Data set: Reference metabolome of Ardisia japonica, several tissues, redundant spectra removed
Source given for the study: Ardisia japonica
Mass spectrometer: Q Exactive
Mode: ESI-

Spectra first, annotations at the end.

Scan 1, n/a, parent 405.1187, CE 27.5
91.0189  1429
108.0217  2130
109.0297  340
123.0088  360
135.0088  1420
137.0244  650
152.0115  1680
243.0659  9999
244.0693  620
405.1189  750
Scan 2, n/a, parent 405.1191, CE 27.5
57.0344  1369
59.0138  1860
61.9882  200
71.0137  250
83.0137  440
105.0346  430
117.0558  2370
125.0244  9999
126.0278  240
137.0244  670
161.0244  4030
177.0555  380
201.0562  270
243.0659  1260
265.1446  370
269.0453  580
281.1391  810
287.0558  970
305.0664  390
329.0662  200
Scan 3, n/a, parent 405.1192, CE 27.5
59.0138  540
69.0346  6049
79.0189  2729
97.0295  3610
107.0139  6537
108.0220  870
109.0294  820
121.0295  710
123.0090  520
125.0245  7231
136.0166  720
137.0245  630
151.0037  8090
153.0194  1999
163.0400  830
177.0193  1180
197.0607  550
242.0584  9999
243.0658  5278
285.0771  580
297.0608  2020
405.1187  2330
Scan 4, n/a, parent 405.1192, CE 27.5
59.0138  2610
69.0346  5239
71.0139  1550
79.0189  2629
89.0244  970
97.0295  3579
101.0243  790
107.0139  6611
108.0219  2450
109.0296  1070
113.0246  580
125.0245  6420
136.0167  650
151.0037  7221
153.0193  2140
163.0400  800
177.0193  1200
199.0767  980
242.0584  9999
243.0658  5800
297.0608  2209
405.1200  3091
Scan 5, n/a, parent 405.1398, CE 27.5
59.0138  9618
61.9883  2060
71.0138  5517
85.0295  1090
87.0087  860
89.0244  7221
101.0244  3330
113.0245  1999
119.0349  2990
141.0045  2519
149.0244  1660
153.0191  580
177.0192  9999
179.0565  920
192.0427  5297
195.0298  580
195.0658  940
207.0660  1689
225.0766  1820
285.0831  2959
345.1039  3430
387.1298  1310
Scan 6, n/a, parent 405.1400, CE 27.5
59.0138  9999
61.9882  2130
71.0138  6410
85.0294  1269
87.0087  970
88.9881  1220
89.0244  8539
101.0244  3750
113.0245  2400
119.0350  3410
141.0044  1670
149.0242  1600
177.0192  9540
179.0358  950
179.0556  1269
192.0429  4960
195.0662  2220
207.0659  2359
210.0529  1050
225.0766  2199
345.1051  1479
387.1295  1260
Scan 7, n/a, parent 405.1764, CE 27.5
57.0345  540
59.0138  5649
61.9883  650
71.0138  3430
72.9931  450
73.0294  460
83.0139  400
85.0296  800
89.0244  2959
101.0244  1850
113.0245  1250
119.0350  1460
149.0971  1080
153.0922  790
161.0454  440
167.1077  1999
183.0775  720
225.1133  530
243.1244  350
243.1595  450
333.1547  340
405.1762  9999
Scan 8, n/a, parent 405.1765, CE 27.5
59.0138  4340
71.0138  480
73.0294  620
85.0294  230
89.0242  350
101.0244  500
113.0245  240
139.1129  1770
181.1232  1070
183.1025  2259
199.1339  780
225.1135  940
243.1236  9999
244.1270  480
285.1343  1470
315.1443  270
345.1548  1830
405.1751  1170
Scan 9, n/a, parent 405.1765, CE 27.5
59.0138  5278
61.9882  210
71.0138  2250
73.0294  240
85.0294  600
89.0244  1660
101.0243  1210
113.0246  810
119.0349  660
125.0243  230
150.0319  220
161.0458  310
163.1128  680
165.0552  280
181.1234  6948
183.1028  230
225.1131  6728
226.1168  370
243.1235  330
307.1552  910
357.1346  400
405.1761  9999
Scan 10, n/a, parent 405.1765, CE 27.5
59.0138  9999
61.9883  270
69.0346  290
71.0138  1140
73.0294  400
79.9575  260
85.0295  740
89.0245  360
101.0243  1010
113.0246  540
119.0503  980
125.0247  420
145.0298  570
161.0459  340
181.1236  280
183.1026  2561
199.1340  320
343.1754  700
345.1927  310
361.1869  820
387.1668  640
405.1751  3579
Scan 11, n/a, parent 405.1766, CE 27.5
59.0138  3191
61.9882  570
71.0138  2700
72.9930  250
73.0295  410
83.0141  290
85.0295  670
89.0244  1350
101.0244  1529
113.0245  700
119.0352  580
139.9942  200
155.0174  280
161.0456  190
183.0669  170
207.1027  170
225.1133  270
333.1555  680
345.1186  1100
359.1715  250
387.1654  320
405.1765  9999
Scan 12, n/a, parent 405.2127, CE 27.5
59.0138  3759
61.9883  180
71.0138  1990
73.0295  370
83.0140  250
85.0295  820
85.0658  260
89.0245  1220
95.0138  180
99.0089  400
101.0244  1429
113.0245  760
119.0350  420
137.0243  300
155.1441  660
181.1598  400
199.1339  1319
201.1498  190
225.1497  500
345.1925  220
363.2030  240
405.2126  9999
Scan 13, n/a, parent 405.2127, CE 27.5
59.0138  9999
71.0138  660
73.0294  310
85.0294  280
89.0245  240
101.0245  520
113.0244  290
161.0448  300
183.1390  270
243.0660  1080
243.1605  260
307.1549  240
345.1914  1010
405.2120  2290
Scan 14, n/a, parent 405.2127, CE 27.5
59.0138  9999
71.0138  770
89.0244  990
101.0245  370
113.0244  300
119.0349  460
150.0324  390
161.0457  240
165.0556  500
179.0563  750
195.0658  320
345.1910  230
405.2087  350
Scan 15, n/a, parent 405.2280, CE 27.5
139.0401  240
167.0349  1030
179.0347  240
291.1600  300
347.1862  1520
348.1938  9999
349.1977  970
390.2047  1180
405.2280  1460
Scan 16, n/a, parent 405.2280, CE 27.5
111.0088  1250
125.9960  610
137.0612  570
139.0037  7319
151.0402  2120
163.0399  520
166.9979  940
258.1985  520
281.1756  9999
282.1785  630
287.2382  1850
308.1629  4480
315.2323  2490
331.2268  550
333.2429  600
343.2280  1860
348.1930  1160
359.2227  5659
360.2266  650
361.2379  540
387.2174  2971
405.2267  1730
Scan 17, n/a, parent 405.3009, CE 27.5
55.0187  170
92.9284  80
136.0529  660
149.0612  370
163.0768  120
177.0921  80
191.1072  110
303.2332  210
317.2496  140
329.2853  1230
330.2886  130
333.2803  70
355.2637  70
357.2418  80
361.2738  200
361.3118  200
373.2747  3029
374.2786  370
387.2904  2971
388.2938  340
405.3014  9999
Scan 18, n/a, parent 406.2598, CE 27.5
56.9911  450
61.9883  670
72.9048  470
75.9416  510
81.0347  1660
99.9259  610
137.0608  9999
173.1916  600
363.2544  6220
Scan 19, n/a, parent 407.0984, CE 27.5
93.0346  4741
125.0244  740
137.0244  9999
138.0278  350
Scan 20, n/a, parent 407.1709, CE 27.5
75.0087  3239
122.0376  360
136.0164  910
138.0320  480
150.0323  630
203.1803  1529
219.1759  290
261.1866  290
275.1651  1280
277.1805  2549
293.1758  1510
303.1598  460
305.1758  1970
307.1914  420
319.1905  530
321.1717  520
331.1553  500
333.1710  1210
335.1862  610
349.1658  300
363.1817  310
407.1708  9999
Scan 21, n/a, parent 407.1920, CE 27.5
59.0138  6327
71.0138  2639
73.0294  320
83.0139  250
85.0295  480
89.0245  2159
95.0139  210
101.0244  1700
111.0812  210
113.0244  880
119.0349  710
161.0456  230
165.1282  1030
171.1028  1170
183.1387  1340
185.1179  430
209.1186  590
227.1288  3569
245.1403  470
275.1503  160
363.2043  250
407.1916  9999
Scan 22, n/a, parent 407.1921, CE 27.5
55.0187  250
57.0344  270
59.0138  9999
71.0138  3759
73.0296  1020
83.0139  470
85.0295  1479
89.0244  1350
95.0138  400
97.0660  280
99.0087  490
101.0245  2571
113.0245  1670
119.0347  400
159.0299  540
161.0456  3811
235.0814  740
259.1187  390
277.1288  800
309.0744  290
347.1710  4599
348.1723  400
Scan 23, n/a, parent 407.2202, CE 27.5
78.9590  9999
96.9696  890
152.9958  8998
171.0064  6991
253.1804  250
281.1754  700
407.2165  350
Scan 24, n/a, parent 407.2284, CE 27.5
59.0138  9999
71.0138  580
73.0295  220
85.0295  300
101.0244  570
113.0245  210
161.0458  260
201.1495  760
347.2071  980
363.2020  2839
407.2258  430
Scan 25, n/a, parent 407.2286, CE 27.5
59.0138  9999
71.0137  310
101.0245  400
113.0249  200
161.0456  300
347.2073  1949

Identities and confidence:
1 (405.1187): Level 3: related to the [M-H]- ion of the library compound, O=C(Cc1ccccc1)c1ccc(OC2OC(CO)C(O)C(O)C2O)cc1O, with +O (+15.9949 Da). Likely C20H22O9, observed as [M-H]-. Suggests an extra oxygen (hydroxylated or oxidized form). Treat the relationship as a lead only.
Annotated peaks: 108.0217: C6H4O2-•; 109.0297: C6H5O2-; 152.0115: C7H4O4-•; 243.0659: C14H11O4-; 405.1189: C20H21O9- (precursor)
2 (405.1191): Likely formula C20H22O9 ([M-H]-, ion C20H21O9-).
Annotated peaks: 57.0344: C3H5O-; 59.0138: C2H3O2-; 83.0137: C4H3O2-; 105.0346: C7H5O-; 117.0558: C5H9O3-; 125.0244: C6H5O3-; 137.0244: C7H5O3-; 161.0244: C9H5O3-; 243.0659: C14H11O4-; 269.0453: C15H9O5-; 287.0558: C15H11O6-
Ranked candidates for C20H22O9 [M-H]-: 13% CC(C)(O)CC(=O)OC1Cc2c(O)cc(O)cc2OC1c1cc(O)c(O)c(O)c1 (in silico); 87% not listed
3 (405.1192): Formula C20H22O9, ion [M-H]-. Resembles trichocarpin (O=C(OCc1ccccc1)c1cc(O)ccc1OC1OC(CO)C(O)C(O)C1O) but not peak for peak; possibly an isomer. (Organooxygen compounds).
Annotated peaks: 79.0189: C5H3O-; 153.0194: C7H5O4-; 163.0400: C9H7O3-; 177.0193: C9H5O4-; 242.0584: C14H10O4-•; 243.0658: C14H11O4-; 285.0771: C16H13O5-; 297.0608: C13H13O8-; 405.1187: C20H21O9- (precursor)
4 (405.1192): Level 3: C20H22O9 | [M-H]- | trichocarpin or isomer | O=C(OCc1ccccc1)c1cc(O)ccc1OC1OC(CO)C(O)C(O)C1O. (Organooxygen compounds).
Annotated peaks: 79.0189: C5H3O-; 108.0219: C6H4O2-•; 153.0193: C7H5O4-; 163.0400: C9H7O3-; 177.0193: C9H5O4-; 242.0584: C14H10O4-•; 243.0658: C14H11O4-; 297.0608: C13H13O8-; 405.1200: C20H21O9- (precursor)
5 (405.1398): The ion is C17H25O11-.
Annotated peaks: 59.0138: C2H3O2-; 71.0138: C3H3O2-; 85.0295: C4H5O2-; 87.0087: C3H3O3-; 89.0244: C3H5O3-; 101.0244: C4H5O3-; 113.0245: C5H5O3-; 119.0349: C4H7O4-; 141.0045: C2H5O7-; 149.0244: C8H5O3-; 153.0191: C7H5O4-; 177.0192: C9H5O4-; 179.0565: C6H11O6-; 192.0427: C10H8O4-•; 195.0298: C9H7O5-; 195.0658: C10H11O4-; 207.0660: C11H11O4-; 225.0766: C11H13O5-; 285.0831: C9H17O10-; 387.1298: C17H23O10- loss of H2O
6 (405.1400): The ion is C17H25O11-. Estimated probability 1.00.
Annotated peaks: 59.0138: C2H3O2-; 71.0138: C3H3O2-; 85.0294: C4H5O2-; 87.0087: C3H3O3-; 88.9881: C2HO4-; 89.0244: C3H5O3-; 101.0244: C4H5O3-; 113.0245: C5H5O3-; 119.0350: C4H7O4-; 141.0044: C2H5O7-; 149.0242: C8H5O3-; 177.0192: C9H5O4-; 179.0358: C9H7O4-; 179.0556: C6H11O6-; 192.0429: C10H8O4-•; 195.0662: C10H11O4-; 207.0659: C11H11O4-; 210.0529: C10H10O5-•; 225.0766: C11H13O5-; 387.1295: C17H23O10- loss of H2O
7 (405.1764): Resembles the [M-H]- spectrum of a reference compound (CC1=C(COC2OC(CO)C(O)C(O)C2O)C(C(CO)C(=O)O)CC1, m/z 361.1504); the precursor differs by +C2H4O. Likely C18H30O10, observed as [M-H]-. The scaffold is a hypothesis.
Annotated peaks: 57.0345: C3H5O-; 59.0138: C2H3O2-; 71.0138: C3H3O2-; 72.9931: C2HO3-; 73.0294: C3H5O2-; 83.0139: C4H3O2-; 85.0296: C4H5O2-; 89.0244: C3H5O3-; 101.0244: C4H5O3-; 113.0245: C5H5O3-; 119.0350: C4H7O4-; 161.0454: C6H9O5-; 225.1133: C12H17O4-; 405.1762: C18H29O10- (precursor)
8 (405.1765): The ion is C18H29O10-. Estimated probability 1.00.
Annotated peaks: 59.0138: C2H3O2-; 71.0138: C3H3O2-; 73.0294: C3H5O2-; 101.0244: C4H5O3-; 139.1129: C9H15O-; 181.1232: C11H17O2-; 183.1025: C10H15O3-; 199.1339: C11H19O3-; 225.1135: C12H17O4-; 243.1236: C12H19O5-; 285.1343: C14H21O6-; 345.1548: C16H25O8- loss of C2H4O2; 405.1751: C18H29O10- (precursor)
9 (405.1765): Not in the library, but it fragments like 12:4+3O fatty acyl hexoside (O=C(O)CC1CCC(=O)C1CC=CCCOC1OC(CO)C(O)C(O)C1O) offset by +18.0106 = +H2O. Ion formula C18H29O10-. Treat the relationship as a lead only.
Annotated peaks: 59.0138: C2H3O2-; 71.0138: C3H3O2-; 73.0294: C3H5O2-; 85.0294: C4H5O2-; 89.0244: C3H5O3-; 101.0243: C4H5O3-; 113.0246: C5H5O3-; 119.0349: C4H7O4-; 163.1128: C11H15O-; 181.1234: C11H17O2-; 225.1131: C12H17O4-; 405.1761: C18H29O10- (precursor)
10 (405.1765): The ion is C18H29O10-.
Annotated peaks: 59.0138: C2H3O2-; 71.0138: C3H3O2-; 73.0294: C3H5O2-; 85.0295: C4H5O2-; 101.0243: C4H5O3-; 113.0246: C5H5O3-; 119.0503: C8H7O-; 125.0247: C6H5O3-; 145.0298: C9H5O2-; 183.1026: C10H15O3-; 343.1754: C17H27O7- loss of CH2O3; 361.1869: C17H29O8- loss of CO2; 387.1668: C18H27O9- loss of H2O; 405.1751: C18H29O10- (precursor)
11 (405.1766): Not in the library, but it fragments like a known compound (CC1=C(COC2OC(CO)C(O)C(O)C2O)C(C(CO)C(=O)O)CC1) offset by +44.0262 = +C2H4O. So [M-H]- of C18H30O10. Treat the relationship as a lead only.
Annotated peaks: 59.0138: C2H3O2-; 71.0138: C3H3O2-; 72.9930: C2HO3-; 73.0295: C3H5O2-; 83.0141: C4H3O2-; 85.0295: C4H5O2-; 89.0244: C3H5O3-; 101.0244: C4H5O3-; 113.0245: C5H5O3-; 119.0352: C4H7O4-; 161.0456: C6H9O5-; 207.1027: C12H15O3-; 225.1133: C12H17O4-; 387.1654: C18H27O9- loss of H2O; 405.1765: C18H29O10- (precursor)
12 (405.2127): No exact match. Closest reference: a known compound, CC(CCC1C(C(=O)O)=CC(=O)CC1(C)C)OC1OC(CO)C(O)C(O)C1O ([M-H]- 401.1817), shifted by +4.0313 (+H4). That gives C19H34O9 ([M-H]-). The link is tentative.
Annotated peaks: 59.0138: C2H3O2-; 71.0138: C3H3O2-; 73.0295: C3H5O2-; 83.0140: C4H3O2-; 85.0295: C4H5O2-; 89.0245: C3H5O3-; 95.0138: C5H3O2-; 99.0089: C4H3O3-; 101.0244: C4H5O3-; 113.0245: C5H5O3-; 119.0350: C4H7O4-; 181.1598: C12H21O-; 225.1497: C13H21O3-; 405.2126: C19H33O9- (precursor)
13 (405.2127): The ion is C19H33O9-.
Annotated peaks: 59.0138: C2H3O2-; 71.0138: C3H3O2-; 101.0245: C4H5O3-; 345.1914: C17H29O7- loss of C2H4O2; 405.2120: C19H33O9- (precursor)
14 (405.2127): Likely formula C19H34O9 ([M-H]-, ion C19H33O9-). Estimated probability 0.73.
Annotated peaks: 59.0138: C2H3O2-; 71.0138: C3H3O2-; 89.0244: C3H5O3-; 119.0349: C4H7O4-; 165.0556: C9H9O3-; 179.0563: C6H11O6-; 405.2087: C19H33O9- (precursor)
15 (405.2280): Best ion formula, uncertain: C23H33O6-.
Annotated peaks: 167.0349: C8H7O4-; 347.1862: C20H27O5- loss of C3H6O; 348.1938: C20H28O5-•; 390.2047: C22H30O6-•; 405.2280: C23H33O6- (precursor)
16 (405.2280): The ion is C23H33O6-. Estimated probability 0.99.
Annotated peaks: 111.0088: C5H3O3-; 137.0612: C8H9O2-; 151.0402: C8H7O3-; 163.0399: C9H7O3-; 281.1756: C16H25O4-; 287.2382: C20H31O-; 308.1629: C17H24O5-•; 315.2323: C21H31O2- loss of C2H2O4; 333.2429: C21H33O3- loss of C2O3; 343.2280: C22H31O3- loss of CH2O3; 359.2227: C22H31O4- loss of CH2O2; 361.2379: C22H33O4- loss of CO2; 387.2174: C23H31O5- loss of H2O; 405.2267: C23H33O6- (precursor)
17 (405.3009): Likely formula C25H42O4 ([M-H]-, ion C25H41O4-). Class: Fatty Acyls. Estimated probability 0.99.
Annotated peaks: 55.0187: C3H3O-; 136.0529: C8H8O2-•; 149.0612: C9H9O2-; 303.2332: C20H31O2-; 317.2496: C21H33O2- loss of C4H8O2; 329.2853: C23H37O- loss of C2H4O3; 361.2738: C23H37O3- loss of C2H4O; 361.3118: C24H41O2- loss of CO2; 373.2747: C24H37O3- loss of CH4O; 387.2904: C25H39O3- loss of H2O; 405.3014: C25H41O4- (precursor)
Ranked candidates for C25H42O4 [M-H]-: 8% COc1cc(CCCCCCCCCCCCCCCCC(=O)O)cc(O)c1C (in silico); 7% COc1cc(CCCCCCCCCCCCCCCCC(=O)O)cc(OC)c1 (in silico); 5% COc1cc(O)c(C)c(CCCCCCCCCCCCCCCCC(=O)O)c1 (in silico); 80% not listed
18 (406.2598): Best ion formula, uncertain: C23H36NO5-. Estimated probability 0.86.
Annotated peaks: 81.0347: C5H5O-; 137.0608: C8H9O2-; 173.1916: C11H25O-; 363.2544: C22H35O4- loss of HNCO
19 (407.0984): Likely formula C19H20O10 ([M-H]-, ion C19H19O10-). Estimated probability 0.87.
Annotated peaks: 93.0346: C6H5O-; 125.0244: C6H5O3-; 137.0244: C7H5O3-
20 (407.1709): Likely formula C21H28O8 ([M-H]-, ion C21H27O8-).
Annotated peaks: 75.0087: C2H3O3-; 122.0376: C7H6O2-•; 136.0164: C7H4O3-•; 138.0320: C7H6O3-•; 150.0323: C8H6O3-•; 203.1803: C15H23-; 219.1759: C15H23O-; 261.1866: C17H25O2-; 275.1651: C17H23O3-; 277.1805: C17H25O3-; 293.1758: C17H25O4-; 303.1598: C18H23O4-; 305.1758: C18H25O4-; 307.1914: C18H27O4- loss of C3O4; 321.1717: C18H25O5- loss of C3H2O3; 331.1553: C19H23O5- loss of C2H4O3; 333.1710: C19H25O5- loss of C2H2O3; 335.1862: C19H27O5- loss of C2O3; 349.1658: C19H25O6- loss of C2H2O2; 363.1817: C20H27O6- loss of CO2; 407.1708: C21H27O8- (precursor)
21 (407.1920): The ion is C18H31O10-. Class: Fatty Acyls.
Annotated peaks: 59.0138: C2H3O2-; 71.0138: C3H3O2-; 73.0294: C3H5O2-; 85.0295: C4H5O2-; 89.0245: C3H5O3-; 101.0244: C4H5O3-; 113.0244: C5H5O3-; 119.0349: C4H7O4-; 165.1282: C11H17O-; 171.1028: C9H15O3-; 183.1387: C11H19O2-; 185.1179: C10H17O3-; 209.1186: C12H17O3-; 227.1288: C12H19O4-; 245.1403: C12H21O5-; 407.1916: C18H31O10- (precursor)
22 (407.1921): The ion is C18H31O10-. Estimated probability 1.00.
Annotated peaks: 59.0138: C2H3O2-; 71.0138: C3H3O2-; 73.0296: C3H5O2-; 83.0139: C4H3O2-; 85.0295: C4H5O2-; 89.0244: C3H5O3-; 95.0138: C5H3O2-; 99.0087: C4H3O3-; 101.0245: C4H5O3-; 113.0245: C5H5O3-; 119.0347: C4H7O4-; 159.0299: C6H7O5-; 161.0456: C6H9O5-; 277.1288: C12H21O7-; 347.1710: C16H27O8- loss of C2H4O2
23 (407.2202): [M-H]- of LPA 16:1, C19H37O7P. Estimated probability 0.97.
Annotated peaks: 78.9590: O3P-; 96.9696: H2O4P-; 152.9958: C3H6O5P-; 171.0064: C3H8O6P-; 281.1754: C16H25O4-; 407.2165: C19H36O7P- (precursor)
24 (407.2284): Best ion formula, uncertain: C19H35O9-.
Annotated peaks: 59.0138: C2H3O2-; 71.0138: C3H3O2-; 101.0244: C4H5O3-; 201.1495: C11H21O3-; 347.2071: C17H31O7- loss of C2H4O2; 363.2020: C17H31O8- loss of C2H4O; 407.2258: C19H35O9- (precursor)
25 (407.2286): Best ion formula, uncertain: C19H35O9-. Estimated probability 0.84.
Annotated peaks: 59.0138: C2H3O2-; 101.0245: C4H5O3-; 347.2073: C17H31O7- loss of C2H4O2
